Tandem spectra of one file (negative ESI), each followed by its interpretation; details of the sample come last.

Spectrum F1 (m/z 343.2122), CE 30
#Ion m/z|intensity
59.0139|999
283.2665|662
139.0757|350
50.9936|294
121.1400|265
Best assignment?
Composition C18H31O6-; not identified further. Estimated probability 0.94. tR 5.5 min.
Fragment ions: 59.0139 C2H3O2-; 139.0757 C8H11O2-

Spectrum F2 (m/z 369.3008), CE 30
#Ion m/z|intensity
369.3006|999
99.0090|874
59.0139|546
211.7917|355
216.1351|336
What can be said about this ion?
Composition C22H41O4-; not identified further. Estimated probability 0.92. tR 5.5 min.
Ranked candidates for C22H42O4 [M-H]-: 4-octadecoxy-4-oxobutanoic acid, CCCCCCCCCCCCCCCCCCOC(=O)CCC(=O)O: 0.26; 4-(16-methylheptadecoxy)-4-oxobutanoic acid, CC(C)CCCCCCCCCCCCCCCOC(=O)CCC(=O)O: 0.10; 4-octadecan-9-yloxy-4-oxobutanoic acid, CCCCCCCCCC(CCCCCCCC)OC(=O)CCC(=O)O: 0.06; other: 0.58
Fragment ions: 59.0139 C2H3O2-; 99.0090 C4H3O3-; 369.3006 C22H41O4- (precursor)

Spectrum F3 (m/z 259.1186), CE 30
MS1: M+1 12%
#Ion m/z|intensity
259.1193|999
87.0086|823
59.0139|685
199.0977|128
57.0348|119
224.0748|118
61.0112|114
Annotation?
Composition C12H19O6-; not identified further. Estimated probability 0.99. tR 5.5 min.
Fragment ions: 57.0348 C3H5O-; 59.0139 C2H3O2-; 87.0086 C3H3O3-; 199.0977 C10H15O4- loss of C2H4O2; 259.1193 C12H19O6- (precursor)

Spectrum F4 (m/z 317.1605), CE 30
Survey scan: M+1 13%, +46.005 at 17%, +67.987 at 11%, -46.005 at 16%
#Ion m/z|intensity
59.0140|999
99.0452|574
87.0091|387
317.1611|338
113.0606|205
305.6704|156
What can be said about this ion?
Composition C15H25O7-; not identified further. Estimated probability 0.98. tR 5.5 min.
Fragment ions: 59.0140 C2H3O2-; 87.0091 C3H3O3-; 99.0452 C5H7O2-; 113.0606 C6H9O2-; 317.1611 C15H25O7- (precursor)

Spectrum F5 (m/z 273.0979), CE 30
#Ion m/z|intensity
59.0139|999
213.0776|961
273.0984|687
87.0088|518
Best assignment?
Composition C12H17O7-; not identified further. Estimated probability 0.99. tR 5.5 min.
Fragment ions: 59.0139 C2H3O2-; 87.0088 C3H3O3-; 213.0776 C10H13O5- loss of C2H4O2; 273.0984 C12H17O7- (precursor)

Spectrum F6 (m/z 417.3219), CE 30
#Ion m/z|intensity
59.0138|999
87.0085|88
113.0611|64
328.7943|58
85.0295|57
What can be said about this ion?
Composition C23H45O6-; not identified further. Estimated probability 0.98. tR 5.6 min.
Fragment ions: 59.0138 C2H3O2-; 85.0295 C4H5O2-; 87.0085 C3H3O3-; 113.0611 C6H9O2-

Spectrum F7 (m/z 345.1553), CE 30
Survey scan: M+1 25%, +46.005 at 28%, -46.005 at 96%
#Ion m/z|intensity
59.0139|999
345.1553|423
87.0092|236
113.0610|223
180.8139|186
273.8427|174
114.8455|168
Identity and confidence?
Composition C16H25O8-; not identified further. Estimated probability 0.97. tR 5.6 min.
Fragment ions: 59.0139 C2H3O2-; 87.0092 C3H3O3-; 113.0610 C6H9O2-; 345.1553 C16H25O8- (precursor)

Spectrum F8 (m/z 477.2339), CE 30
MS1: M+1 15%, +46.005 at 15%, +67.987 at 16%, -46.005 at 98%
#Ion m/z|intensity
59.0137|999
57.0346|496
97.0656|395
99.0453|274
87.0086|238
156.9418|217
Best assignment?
Tentative composition C22H37O11-. Estimated probability 0.86. tR 5.6 min.
Fragment ions: 57.0346 C3H5O-; 59.0137 C2H3O2-; 87.0086 C3H3O3-; 97.0656 C6H9O-; 99.0453 C5H7O2-

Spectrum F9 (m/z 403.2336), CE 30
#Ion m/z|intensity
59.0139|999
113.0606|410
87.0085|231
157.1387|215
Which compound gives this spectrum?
Composition C20H35O8-; not identified further. Estimated probability 0.94. tR 5.6 min.
Fragment ions: 59.0139 C2H3O2-; 87.0085 C3H3O3-; 113.0606 C6H9O2-

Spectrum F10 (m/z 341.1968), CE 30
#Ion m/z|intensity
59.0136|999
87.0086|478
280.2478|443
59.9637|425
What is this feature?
Composition C18H29O6-; not identified further. Estimated probability 0.90. tR 5.6 min.
Ranked candidates for C17H28O4 [M+HCOO]-: tanacetol B, C=C1CC(OC(C)=O)C=C(C)CCC(C(C)(C)O)CC1O: 0.08; C=C1CCC=C(COC(C)=O)CCC(C(C)C)C(O)C1O: 0.06; other: 0.86
Fragment ions: 59.0136 C2H3O2-; 87.0086 C3H3O3-

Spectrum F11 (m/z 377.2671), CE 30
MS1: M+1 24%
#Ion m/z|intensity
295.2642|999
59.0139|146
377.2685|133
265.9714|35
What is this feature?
Composition C21H38NaO4-; not identified further. Another ion of the same compound would help confirm this. Estimated probability 0.97. tR 5.6 min.
Fragment ions: 59.0139 C2H3O2-; 295.2642 C19H35O2- loss of C2H3NaO2; 377.2685 C21H38NaO4- (precursor)

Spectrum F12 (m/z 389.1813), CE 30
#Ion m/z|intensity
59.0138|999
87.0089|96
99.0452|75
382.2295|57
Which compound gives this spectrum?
Composition C18H29O9-; not identified further. Estimated probability 0.98. tR 5.6 min.
Fragment ions: 59.0138 C2H3O2-; 87.0089 C3H3O3-; 99.0452 C5H7O2-

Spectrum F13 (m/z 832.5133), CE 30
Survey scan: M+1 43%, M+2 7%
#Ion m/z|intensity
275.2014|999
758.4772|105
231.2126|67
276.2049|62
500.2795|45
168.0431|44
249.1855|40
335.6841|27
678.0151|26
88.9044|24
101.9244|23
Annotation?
[M+CH3COO]- of PC 18:4_18:4, C44H72NO8P (rule-based lipid annotation). Double-bond positions are not determined. tR 5.6 min.
Fragment ions: 168.0431 C4H11NO4P-; 231.2126 C17H27-; 249.1855 C16H25O2-; 275.2014 C18H27O2-; 500.2795 C25H43NO7P-; 758.4772 C43H69NO8P- loss of C3H6O2

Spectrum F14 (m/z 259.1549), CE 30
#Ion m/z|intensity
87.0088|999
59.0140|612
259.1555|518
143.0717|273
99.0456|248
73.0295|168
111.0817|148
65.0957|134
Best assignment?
Composition C13H23O5-; not identified further. Estimated probability 1.00. tR 5.6 min.
Fragment ions: 59.0140 C2H3O2-; 73.0295 C3H5O2-; 87.0088 C3H3O3-; 99.0456 C5H7O2-; 111.0817 C7H11O-; 143.0717 C7H11O3-; 259.1555 C13H23O5- (precursor)

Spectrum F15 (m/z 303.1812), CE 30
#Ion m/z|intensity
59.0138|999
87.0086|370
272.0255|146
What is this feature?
Composition C15H27O6-; not identified further. Estimated probability 0.95. tR 5.6 min.
Fragment ions: 59.0138 C2H3O2-; 87.0086 C3H3O3-

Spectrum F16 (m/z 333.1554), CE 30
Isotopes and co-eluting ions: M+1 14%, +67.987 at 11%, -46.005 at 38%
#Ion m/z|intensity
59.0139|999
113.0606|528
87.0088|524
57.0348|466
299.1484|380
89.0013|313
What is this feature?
Tentative composition C15H25O8-. Estimated probability 0.62. tR 5.6 min.
Fragment ions: 57.0348 C3H5O-; 59.0139 C2H3O2-; 87.0088 C3H3O3-; 113.0606 C6H9O2-

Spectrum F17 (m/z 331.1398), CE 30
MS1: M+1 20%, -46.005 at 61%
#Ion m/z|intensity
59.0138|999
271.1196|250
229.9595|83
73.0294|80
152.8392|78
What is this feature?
Composition C15H23O8-; not identified further. Estimated probability 0.99. tR 5.6 min.
Fragment ions: 59.0138 C2H3O2-; 73.0294 C3H5O2-; 271.1196 C13H19O6- loss of C2H4O2

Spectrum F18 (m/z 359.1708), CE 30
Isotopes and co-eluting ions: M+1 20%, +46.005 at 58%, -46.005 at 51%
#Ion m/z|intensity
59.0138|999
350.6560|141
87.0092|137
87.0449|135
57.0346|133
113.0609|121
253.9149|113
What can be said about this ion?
Composition C17H27O8-; not identified further. Estimated probability 0.99. tR 5.6 min.
Fragment ions: 57.0346 C3H5O-; 59.0138 C2H3O2-; 87.0092 C3H3O3-; 87.0449 C4H7O2-; 113.0609 C6H9O2-

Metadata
Organism or sample type: Caenorhabditis elegans
Acquired on: Thermo Orbitrap ID-X Tribrid
Preparation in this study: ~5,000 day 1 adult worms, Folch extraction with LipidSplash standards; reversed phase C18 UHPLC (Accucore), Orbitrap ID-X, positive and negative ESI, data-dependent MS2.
Time: day 1 adult
Method: negative mode lipidomics, C18
Genotype: wild type
Medium: NGM plates with OP50, 51 mM NaCl
Material: whole worms (day 1 adults)
Dataset: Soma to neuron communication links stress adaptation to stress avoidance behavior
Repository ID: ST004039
